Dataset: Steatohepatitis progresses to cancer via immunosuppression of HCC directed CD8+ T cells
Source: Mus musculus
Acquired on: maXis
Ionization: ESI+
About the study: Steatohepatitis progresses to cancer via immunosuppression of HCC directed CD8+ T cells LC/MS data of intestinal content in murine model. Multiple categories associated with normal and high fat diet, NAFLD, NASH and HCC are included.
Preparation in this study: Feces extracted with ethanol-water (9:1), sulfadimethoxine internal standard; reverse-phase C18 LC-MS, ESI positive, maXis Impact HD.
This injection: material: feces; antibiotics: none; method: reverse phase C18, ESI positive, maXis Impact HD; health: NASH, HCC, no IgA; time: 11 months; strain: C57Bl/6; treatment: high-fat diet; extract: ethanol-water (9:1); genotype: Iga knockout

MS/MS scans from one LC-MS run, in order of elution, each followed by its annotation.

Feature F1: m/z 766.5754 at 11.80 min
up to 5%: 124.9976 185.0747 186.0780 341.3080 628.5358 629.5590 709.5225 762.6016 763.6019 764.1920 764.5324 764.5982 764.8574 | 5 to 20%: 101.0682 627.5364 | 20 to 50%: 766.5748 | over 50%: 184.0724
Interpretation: ether phosphatidylcholine; PC O-36:5; C44H80NO7P; [M+H]+.

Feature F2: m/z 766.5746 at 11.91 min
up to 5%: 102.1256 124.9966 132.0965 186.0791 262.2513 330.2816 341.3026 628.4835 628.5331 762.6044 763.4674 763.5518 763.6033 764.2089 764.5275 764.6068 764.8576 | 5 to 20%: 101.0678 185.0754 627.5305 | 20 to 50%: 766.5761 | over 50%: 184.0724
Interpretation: Lipid: PC O-36:5 (C44H80NO7P, [M+H]+).

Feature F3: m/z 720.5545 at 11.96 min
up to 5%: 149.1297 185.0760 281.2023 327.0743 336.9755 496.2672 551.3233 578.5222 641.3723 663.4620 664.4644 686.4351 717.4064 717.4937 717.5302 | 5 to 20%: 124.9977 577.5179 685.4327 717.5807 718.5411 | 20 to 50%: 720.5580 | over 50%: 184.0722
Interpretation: [M+H]+ of PC 31:0, C39H78NO8P (rule-based lipid annotation). Sum composition; the individual chains are not resolved.

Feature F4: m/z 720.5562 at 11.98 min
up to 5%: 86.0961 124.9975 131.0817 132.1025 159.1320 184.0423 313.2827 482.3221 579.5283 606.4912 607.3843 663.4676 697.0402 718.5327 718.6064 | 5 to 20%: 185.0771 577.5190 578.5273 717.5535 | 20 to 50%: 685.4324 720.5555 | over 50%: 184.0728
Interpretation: Level 3: PC 31:0 | C39H78NO8P | [M+H]+. Sum composition; the individual chains are not resolved.

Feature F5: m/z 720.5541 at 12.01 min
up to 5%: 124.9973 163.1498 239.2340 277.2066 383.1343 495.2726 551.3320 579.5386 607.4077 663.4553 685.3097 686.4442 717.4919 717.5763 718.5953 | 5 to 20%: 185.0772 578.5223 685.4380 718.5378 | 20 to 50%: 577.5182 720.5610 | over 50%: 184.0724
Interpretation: PC 31:0, C39H78NO8P, [M+H]+; phosphatidylcholine by its class-specific fragments.

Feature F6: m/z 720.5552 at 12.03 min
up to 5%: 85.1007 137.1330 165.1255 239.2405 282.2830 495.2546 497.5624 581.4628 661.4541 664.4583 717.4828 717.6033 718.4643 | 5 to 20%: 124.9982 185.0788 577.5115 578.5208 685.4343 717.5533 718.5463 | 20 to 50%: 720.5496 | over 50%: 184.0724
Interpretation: Fragments are those of a phosphatidylcholine. Mass fits PC 31:0, C39H78NO8P, as [M+H]+.

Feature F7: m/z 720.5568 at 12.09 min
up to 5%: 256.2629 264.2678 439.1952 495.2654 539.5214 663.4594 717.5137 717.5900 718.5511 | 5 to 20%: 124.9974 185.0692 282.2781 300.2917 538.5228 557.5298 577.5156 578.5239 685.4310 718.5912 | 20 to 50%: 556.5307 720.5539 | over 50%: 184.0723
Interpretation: Peaks explained: 578.5239 C33H73NO4P+, 577.5156 C37H69O4+, 184.0723 C5H15NO4P+. PC 31:0, C39H78NO8P, [M+H]+; phosphatidylcholine by its class-specific fragments. Only the total of carbons and double bonds is known.

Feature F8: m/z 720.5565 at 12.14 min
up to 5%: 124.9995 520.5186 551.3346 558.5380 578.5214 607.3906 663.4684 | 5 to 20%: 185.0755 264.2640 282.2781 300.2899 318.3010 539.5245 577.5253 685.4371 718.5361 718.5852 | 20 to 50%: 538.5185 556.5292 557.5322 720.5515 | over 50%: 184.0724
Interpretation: phosphatidylcholine; PC 31:0; C39H78NO8P; [M+H]+.

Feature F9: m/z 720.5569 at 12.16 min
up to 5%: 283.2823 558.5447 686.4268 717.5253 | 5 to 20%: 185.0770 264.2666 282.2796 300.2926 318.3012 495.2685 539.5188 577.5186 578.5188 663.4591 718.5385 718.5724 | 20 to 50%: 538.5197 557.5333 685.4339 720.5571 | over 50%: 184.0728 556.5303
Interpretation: Fragments: 577.5186 C37H69O4+, 264.2666 C18H34N+, 184.0728 C5H15NO4P+. Level 3: PC 31:0 | C39H78NO8P | [M+H]+.

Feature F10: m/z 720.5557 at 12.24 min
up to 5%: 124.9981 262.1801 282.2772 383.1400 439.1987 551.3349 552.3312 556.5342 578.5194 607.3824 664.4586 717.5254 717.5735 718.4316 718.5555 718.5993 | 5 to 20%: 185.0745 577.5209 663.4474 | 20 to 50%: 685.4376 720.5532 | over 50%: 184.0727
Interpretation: Lipid: PC 31:0 (C39H78NO8P, [M+H]+).

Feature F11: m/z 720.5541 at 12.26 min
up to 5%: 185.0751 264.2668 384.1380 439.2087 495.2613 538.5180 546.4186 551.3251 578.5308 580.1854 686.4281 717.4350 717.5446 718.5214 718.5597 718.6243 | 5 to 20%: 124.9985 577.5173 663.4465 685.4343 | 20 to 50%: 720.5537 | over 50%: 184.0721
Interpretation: Fragments: 184.0721 C5H15NO4P+, 124.9985 C2H6O4P+. Level 3: PC 31:0 | C39H78NO8P | [M+H]+.

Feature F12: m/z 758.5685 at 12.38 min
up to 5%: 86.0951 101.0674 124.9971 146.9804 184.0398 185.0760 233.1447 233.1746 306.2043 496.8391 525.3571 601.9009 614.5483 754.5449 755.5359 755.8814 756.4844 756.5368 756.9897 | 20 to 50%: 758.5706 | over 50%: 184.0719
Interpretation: PC 34:2, C42H80NO8P, [M+H]+; phosphatidylcholine by its class-specific fragments.

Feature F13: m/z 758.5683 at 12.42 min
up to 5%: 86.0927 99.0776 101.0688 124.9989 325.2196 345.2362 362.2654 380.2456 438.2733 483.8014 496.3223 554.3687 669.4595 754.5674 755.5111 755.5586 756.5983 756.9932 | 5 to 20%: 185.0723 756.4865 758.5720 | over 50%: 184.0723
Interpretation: phosphatidylcholine; PC 34:2; C42H80NO8P; [M+H]+.

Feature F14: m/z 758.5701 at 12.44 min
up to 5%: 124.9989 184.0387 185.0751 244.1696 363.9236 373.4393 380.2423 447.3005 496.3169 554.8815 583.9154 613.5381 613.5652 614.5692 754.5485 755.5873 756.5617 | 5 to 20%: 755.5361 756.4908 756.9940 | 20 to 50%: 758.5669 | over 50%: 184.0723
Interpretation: PC 34:2, C42H80NO8P, [M+H]+; phosphatidylcholine by its class-specific fragments.

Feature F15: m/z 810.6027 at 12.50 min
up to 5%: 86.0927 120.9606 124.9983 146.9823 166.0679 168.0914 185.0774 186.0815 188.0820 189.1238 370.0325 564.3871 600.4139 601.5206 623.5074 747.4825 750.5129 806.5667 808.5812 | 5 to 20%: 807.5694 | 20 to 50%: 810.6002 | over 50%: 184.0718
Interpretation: Likely formula C46H84NO8P ([M+H]+, ion C46H85NO8P+). Likely class: Glycerophospholipids.

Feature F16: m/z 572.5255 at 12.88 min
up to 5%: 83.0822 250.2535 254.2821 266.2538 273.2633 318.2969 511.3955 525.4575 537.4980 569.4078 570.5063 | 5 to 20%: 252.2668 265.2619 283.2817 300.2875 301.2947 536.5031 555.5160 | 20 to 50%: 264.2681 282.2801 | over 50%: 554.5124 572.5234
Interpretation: Main product ions: 554.5124 C34H68NO4+, 536.5031 C34H66NO3+, 300.2875 C18H38NO2+, 264.2681 C18H34N+. Likely formula C34H69NO5 ([M+H]+, ion C34H70NO5+).

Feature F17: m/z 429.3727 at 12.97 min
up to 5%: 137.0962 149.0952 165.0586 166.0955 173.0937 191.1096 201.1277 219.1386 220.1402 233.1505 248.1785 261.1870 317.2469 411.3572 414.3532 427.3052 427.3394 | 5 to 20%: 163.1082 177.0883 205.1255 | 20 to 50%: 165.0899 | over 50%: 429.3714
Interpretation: Composition C29H49O2+; not identified further.

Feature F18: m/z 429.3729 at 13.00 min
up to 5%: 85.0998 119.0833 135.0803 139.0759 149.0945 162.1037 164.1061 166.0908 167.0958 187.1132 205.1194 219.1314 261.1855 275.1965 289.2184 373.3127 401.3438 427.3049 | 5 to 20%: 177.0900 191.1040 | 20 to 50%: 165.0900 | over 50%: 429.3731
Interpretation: Composition C29H49O2+; not identified further.

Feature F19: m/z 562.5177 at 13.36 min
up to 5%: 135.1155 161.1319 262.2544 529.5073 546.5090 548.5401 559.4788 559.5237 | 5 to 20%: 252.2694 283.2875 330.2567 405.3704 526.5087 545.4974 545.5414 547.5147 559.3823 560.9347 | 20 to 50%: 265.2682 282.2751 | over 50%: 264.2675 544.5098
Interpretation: [M+H]+ of Cer 18:1;O2/18:2, C36H67NO3 (rule-based lipid annotation).

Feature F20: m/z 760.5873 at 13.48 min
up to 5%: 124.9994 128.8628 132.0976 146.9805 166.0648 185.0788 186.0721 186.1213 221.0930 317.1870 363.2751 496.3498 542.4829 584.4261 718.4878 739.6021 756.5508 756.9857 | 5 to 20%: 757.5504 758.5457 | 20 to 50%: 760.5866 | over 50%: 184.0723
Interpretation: Likely formula C42H82NO8P ([M+H]+, ion C42H83NO8P+). Likely class: Glycerophospholipids.

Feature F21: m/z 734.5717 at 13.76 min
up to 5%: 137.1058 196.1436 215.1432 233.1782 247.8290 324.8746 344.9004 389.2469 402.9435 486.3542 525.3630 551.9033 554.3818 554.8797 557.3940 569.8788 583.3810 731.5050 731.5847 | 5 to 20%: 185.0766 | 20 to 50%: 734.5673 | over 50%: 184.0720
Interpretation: Fragments are those of a phosphatidylcholine. Mass fits PC 32:0, C40H80NO8P, as [M+H]+.

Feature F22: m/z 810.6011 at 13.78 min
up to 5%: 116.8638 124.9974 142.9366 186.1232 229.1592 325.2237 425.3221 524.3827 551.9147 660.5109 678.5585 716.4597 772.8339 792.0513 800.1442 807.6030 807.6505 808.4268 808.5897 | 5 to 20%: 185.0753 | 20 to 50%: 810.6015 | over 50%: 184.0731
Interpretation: PC 38:4, C46H84NO8P, [M+H]+; phosphatidylcholine by its class-specific fragments.

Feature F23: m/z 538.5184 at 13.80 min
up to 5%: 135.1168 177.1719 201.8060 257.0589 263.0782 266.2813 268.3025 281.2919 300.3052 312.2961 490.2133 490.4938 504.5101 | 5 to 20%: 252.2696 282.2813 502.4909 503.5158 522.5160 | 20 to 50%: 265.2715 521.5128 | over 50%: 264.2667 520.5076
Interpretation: Assigned ions: 520.5076 C34H66NO2+, 266.2813 C18H36N+, 264.2667 C18H34N+. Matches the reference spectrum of Cer 18:1;O2/16:0: C34H67NO3, ion [M+H]+. Double-bond positions are not determined.

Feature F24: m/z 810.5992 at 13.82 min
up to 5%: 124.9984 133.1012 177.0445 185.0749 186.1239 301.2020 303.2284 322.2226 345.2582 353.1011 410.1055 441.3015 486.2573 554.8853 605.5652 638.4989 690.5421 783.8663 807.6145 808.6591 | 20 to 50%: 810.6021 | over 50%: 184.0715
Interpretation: [M+H]+ of PC 38:4, C46H84NO8P (rule-based lipid annotation). Sum composition; the individual chains are not resolved.

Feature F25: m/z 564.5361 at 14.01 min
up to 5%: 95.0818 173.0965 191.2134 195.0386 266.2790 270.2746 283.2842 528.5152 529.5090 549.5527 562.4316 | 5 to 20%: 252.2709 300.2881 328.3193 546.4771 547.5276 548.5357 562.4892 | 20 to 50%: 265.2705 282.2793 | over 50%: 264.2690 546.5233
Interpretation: Cer 18:1;O2/18:1, C36H69NO3, [M+H]+; ceramide by its class-specific fragments.

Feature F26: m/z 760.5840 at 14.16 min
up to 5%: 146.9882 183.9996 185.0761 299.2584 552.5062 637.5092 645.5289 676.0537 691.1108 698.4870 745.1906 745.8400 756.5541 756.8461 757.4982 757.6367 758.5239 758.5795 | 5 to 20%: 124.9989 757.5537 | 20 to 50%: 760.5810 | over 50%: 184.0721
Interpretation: Fragments are those of a phosphatidylcholine. Mass fits PC 34:1, C42H82NO8P, as [M+H]+.

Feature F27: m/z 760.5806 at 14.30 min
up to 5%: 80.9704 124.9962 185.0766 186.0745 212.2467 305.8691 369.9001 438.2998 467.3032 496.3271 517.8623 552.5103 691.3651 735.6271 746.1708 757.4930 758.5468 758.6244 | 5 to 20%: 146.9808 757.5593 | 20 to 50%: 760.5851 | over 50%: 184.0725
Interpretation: Lipid PC 34:1 (C42H82NO8P, [M+H]+); chains and positions are not fixed.
